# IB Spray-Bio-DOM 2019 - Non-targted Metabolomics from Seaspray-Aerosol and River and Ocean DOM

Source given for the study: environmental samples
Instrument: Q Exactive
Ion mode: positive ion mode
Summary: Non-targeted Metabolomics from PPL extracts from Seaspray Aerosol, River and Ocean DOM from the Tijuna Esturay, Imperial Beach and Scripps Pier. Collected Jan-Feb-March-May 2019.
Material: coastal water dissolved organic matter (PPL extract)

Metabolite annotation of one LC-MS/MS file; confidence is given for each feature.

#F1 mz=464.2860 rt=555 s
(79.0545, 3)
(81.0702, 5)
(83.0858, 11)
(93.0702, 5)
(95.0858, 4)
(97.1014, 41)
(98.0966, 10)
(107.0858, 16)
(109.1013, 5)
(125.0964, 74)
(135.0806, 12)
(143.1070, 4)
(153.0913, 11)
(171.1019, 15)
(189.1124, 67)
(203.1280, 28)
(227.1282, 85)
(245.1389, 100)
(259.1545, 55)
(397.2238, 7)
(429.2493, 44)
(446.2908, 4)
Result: Likely formula C22H38O9 ([M+NH4]+, ion C22H42NO9+). Estimated probability 1.00.
Candidates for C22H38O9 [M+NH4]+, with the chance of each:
COC(=O)CCCCCCCC(=O)OCC(O)COC(=O)CCCCCCCC(=O)O (in silico), p=5%
COC(=O)CCCCCCCC(=O)OC(CO)COC(=O)CCCCCCCC(=O)O (in silico), p=4%
COC(=O)CCCCCCCC(=O)OCC(CO)OC(=O)CCCCCCCC(=O)O (in silico), p=4%
other, p=87%

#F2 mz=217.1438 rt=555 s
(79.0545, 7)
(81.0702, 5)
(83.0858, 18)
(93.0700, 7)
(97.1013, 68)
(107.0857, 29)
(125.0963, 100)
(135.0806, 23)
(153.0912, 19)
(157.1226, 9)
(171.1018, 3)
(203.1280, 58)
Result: Fragment formulas: 203.1280 C10H19O4+, 125.0963 C8H13O+, 107.0857 C8H11+, 97.1013 C7H13+. Likely formula C11H20O4 ([M+H]+, ion C11H21O4+). Estimated probability 1.00.
Candidates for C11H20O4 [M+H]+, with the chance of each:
Dimethyl azelate, COC(=O)CCCCCCCC(=O)OC, p=58%
10-Methoxy-10-oxodecanoic acid, COC(=O)CCCCCCCCC(=O)O, p=4%
other, p=38%

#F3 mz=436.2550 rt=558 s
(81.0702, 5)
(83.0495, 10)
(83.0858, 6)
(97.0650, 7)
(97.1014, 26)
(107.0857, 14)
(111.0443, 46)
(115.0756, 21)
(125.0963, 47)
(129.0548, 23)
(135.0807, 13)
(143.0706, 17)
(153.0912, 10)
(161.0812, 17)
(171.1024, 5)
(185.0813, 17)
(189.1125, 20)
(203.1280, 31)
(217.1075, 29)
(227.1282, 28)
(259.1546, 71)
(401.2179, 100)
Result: Likely formula C20H34O9 ([M+NH4]+, ion C20H38NO9+). Estimated probability 1.00.

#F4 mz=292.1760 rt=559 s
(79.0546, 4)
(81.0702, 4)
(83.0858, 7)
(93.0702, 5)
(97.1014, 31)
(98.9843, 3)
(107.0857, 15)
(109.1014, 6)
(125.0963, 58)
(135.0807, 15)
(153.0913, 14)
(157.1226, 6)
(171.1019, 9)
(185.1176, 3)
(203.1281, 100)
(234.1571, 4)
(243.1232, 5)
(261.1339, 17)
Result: Peaks explained: 203.1281 C10H19O4+, 125.0963 C8H13O+, 97.1014 C7H13+. Tentative composition C13H26NO6+. Estimated probability 0.82.

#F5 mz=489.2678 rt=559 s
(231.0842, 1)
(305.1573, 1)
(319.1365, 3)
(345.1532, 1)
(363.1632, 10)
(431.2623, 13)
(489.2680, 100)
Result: Likely formula C22H42O10 ([M+Na]+, ion C22H42NaO10+). Class: Carboxylic acids and derivatives. Estimated probability 0.99.
Candidates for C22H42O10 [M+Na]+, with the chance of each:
CCCCCCCC(=O)OCCOCCOCCOCCOCCOCCOCC(=O)O, p=43%
CCCCC(CC)C(=O)OCCOCCOCCOCCOCCOCCOCC(=O)O, p=28%
other, p=29%

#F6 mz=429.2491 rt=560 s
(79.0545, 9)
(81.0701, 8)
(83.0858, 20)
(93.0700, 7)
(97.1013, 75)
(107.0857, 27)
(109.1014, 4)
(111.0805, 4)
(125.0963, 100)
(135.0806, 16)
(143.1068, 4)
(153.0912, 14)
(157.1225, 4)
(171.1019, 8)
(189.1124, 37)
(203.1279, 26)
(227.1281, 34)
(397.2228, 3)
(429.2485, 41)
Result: The ion is C22H37O8+. Estimated probability 1.00.

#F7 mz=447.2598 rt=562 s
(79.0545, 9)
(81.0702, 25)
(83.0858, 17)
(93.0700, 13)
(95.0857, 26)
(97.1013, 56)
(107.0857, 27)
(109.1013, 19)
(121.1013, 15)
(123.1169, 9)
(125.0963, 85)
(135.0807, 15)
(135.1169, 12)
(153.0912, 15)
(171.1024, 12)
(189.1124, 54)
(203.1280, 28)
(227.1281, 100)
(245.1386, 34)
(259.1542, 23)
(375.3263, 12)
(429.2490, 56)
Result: Main product ions: 429.2490 C22H37O8+, 227.1281 C12H19O4+, 125.0963 C8H13O+, 97.1013 C7H13+. Likely formula C22H38O9 ([M+H]+, ion C22H39O9+). Estimated probability 0.98.

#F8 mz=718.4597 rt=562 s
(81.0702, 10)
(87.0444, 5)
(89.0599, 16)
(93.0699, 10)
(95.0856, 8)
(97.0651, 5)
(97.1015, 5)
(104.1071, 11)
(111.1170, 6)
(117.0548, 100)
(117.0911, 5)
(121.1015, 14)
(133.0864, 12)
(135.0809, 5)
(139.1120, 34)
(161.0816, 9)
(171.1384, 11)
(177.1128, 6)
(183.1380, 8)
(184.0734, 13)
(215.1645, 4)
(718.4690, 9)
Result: Main product ions: 139.1120 C9H15O+, 121.1015 C9H13+, 117.0548 C5H9O3+, 89.0599 C4H9O2+. Likely formula C33H64O15 ([M+NH4]+, ion C33H68NO15+). Estimated probability 0.97.

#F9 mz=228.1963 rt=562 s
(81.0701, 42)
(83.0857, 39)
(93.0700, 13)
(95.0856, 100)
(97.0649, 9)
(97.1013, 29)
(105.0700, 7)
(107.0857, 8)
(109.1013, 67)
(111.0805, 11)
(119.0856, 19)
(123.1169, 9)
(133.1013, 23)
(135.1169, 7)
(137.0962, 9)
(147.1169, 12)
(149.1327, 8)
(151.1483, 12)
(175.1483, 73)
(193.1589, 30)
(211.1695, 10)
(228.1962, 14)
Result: Assigned ions: 175.1483 C13H19+, 95.0856 C7H11+. The ion is C13H26NO2+. Estimated probability 1.00.

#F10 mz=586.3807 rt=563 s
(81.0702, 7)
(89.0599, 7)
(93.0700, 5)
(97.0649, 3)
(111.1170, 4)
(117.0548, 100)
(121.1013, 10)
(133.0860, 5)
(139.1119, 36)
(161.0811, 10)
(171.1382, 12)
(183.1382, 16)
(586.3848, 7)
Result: Peaks explained: 183.1382 C11H19O2+, 171.1382 C10H19O2+, 161.0811 C7H13O4+, 139.1119 C9H15O+, 121.1013 C9H13+, 117.0548 C5H9O3+. Likely formula C27H52O12 ([M+NH4]+, ion C27H56NO12+). Estimated probability 0.99.

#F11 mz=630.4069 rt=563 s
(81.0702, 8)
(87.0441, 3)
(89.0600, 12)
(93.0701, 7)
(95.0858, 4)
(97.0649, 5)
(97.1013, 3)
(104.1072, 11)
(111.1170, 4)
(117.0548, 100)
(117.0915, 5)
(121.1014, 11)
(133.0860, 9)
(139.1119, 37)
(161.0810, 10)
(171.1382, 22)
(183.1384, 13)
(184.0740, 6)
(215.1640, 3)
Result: Likely formula C29H56O13 ([M+NH4]+, ion C29H60NO13+). Estimated probability 1.00.

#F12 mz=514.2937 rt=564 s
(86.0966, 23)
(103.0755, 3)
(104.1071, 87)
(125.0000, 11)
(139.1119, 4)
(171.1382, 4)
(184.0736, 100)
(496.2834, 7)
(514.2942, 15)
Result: Fragments: 184.0736 C5H15NO4P+, 104.1071 C5H14NO+, 86.0966 C5H12N+. Lipid: LPC 18:5 (C26H44NO7P, [M+H]+).

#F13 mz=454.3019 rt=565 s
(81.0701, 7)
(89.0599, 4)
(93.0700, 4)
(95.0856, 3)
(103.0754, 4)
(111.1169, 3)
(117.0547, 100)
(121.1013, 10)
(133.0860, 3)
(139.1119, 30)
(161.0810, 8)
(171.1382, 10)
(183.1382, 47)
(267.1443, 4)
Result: Likely formula C21H40O9 ([M+NH4]+, ion C21H44NO9+). Estimated probability 0.97.
Candidates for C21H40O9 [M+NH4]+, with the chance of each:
COC(=O)CCCCCCCCOCCOCCOCCOCCOCC(=O)OC (in silico), p=15%
other, p=85%

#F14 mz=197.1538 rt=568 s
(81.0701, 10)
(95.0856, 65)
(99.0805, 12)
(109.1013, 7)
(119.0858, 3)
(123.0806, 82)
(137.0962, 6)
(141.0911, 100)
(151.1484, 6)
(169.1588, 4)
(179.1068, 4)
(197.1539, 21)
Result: The ion is C12H21O2+. Estimated probability 1.00.

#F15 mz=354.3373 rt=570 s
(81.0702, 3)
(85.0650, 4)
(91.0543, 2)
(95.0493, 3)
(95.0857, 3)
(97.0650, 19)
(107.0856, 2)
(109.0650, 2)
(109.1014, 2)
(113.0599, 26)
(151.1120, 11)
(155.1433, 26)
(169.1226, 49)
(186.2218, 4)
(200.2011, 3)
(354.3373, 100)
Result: Fragments: 169.1226 C10H17O2+, 155.1433 C10H19O+, 113.0599 C6H9O2+, 97.0650 C6H9O+. Tentative composition C22H44NO2+. Estimated probability 0.80.

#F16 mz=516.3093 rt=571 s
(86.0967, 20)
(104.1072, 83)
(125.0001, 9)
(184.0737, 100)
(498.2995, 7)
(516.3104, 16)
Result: Level 3: LPC 18:4 | C26H46NO7P | [M+H]+. Double-bond position and branching are not determined.

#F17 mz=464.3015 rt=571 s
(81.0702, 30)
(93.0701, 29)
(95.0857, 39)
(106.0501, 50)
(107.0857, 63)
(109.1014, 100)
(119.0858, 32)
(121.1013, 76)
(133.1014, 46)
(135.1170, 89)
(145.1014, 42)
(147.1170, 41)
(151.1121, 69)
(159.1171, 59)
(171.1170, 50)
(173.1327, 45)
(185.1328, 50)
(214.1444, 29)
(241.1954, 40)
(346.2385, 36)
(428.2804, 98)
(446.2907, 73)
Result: Fragments: 446.2907 C26H40NO5+, 428.2804 C26H38NO4+, 151.1121 C10H15O+, 135.1170 C10H15+, 121.1013 C9H13+, 109.1014 C8H13+. The ion is C26H42NO6+. Estimated probability 1.00.

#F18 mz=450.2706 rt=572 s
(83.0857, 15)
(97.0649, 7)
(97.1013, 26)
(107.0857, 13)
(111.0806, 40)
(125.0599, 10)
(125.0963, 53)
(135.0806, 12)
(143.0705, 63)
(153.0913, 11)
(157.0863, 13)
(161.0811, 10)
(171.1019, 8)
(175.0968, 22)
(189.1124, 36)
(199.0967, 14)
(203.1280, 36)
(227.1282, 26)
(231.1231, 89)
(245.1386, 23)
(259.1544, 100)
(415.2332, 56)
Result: Assigned ions: 259.1544 C13H23O5+, 231.1231 C11H19O5+, 143.0705 C7H11O3+. Likely formula C21H36O9 ([M+NH4]+, ion C21H40NO9+). Estimated probability 0.97.

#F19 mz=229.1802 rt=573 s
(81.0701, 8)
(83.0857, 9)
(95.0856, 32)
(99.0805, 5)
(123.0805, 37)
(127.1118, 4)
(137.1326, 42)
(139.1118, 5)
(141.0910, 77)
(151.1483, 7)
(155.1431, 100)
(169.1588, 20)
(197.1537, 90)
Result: Peaks explained: 197.1537 C12H21O2+, 155.1431 C10H19O+, 141.0910 C8H13O2+, 137.1326 C10H17+. Likely formula C13H24O3 ([M+H]+, ion C13H25O3+). Estimated probability 0.99.

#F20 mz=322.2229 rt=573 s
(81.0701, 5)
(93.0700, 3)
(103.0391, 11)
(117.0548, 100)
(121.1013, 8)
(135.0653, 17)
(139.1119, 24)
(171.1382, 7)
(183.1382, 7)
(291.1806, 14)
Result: Fragment formulas: 291.1806 C14H27O6+, 139.1119 C9H15O+, 135.0653 C5H11O4+, 121.1013 C9H13+, 117.0548 C5H9O3+, 103.0391 C4H7O3+. The ion is C15H32NO6+. Estimated probability 1.00.

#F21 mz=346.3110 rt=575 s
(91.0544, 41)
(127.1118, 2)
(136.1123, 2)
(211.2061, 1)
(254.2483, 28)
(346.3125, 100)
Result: Likely formula C23H40NO ([M]+, ion C23H40NO+). Estimated probability 0.89.
Candidates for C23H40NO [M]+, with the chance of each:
CC(=O)CCCCCCCCCCCC[N+](C)(C)Cc1ccccc1, p=6%
CCCCCCCCCCCC(=O)CC[N+](C)(C)Cc1ccccc1 (in silico), p=4%
CCCCCCCCC(=O)CCCCC[N+](C)(C)Cc1ccccc1 (in silico), p=3%
other, p=87%

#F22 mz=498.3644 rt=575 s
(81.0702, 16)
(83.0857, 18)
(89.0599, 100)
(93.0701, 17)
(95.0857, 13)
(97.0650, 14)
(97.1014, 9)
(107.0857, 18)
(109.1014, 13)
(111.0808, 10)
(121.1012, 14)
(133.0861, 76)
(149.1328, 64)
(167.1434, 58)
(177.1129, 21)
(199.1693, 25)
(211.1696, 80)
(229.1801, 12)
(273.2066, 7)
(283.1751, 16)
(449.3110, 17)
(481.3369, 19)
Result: Assigned ions: 211.1696 C13H23O2+, 149.1328 C11H17+, 89.0599 C4H9O2+. Likely formula C24H48O9 ([M+NH4]+, ion C24H52NO9+). Class: Fatty Acyls. Estimated probability 1.00.

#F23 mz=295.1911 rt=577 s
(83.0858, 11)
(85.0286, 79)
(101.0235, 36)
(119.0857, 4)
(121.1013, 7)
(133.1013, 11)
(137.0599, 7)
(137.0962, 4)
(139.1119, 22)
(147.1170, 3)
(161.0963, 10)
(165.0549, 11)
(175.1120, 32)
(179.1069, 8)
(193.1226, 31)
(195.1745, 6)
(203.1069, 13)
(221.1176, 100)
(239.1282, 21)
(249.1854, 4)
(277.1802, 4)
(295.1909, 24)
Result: Likely formula C17H26O4 ([M+H]+, ion C17H27O4+). Estimated probability 0.87.

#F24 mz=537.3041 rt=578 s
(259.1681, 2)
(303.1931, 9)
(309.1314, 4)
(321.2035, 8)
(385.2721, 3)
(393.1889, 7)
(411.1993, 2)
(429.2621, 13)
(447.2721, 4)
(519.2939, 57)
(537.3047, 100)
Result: Main product ions: 519.2939 C27H44NaO8+, 429.2621 C24H38NaO5+, 393.1889 C19H30NaO7+, 321.2035 C17H30NaO4+, 309.1314 C14H22NaO6+, 303.1931 C17H28NaO3+. Likely formula C27H46O9 ([M+Na]+, ion C27H46NaO9+). Estimated probability 0.99.

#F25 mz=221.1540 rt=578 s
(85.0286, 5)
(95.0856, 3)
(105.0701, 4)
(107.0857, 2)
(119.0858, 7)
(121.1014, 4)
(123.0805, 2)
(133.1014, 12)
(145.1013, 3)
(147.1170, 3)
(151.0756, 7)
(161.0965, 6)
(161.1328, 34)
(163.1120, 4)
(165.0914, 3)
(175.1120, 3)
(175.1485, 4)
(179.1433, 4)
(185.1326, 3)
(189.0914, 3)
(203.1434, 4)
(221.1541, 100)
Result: Peaks explained: 179.1433 C12H19O+, 161.1328 C12H17+, 161.0965 C11H13O+, 151.0756 C9H11O2+, 119.0858 C9H11+, 85.0286 C4H5O2+. The ion is C14H21O2+. Estimated probability 1.00.
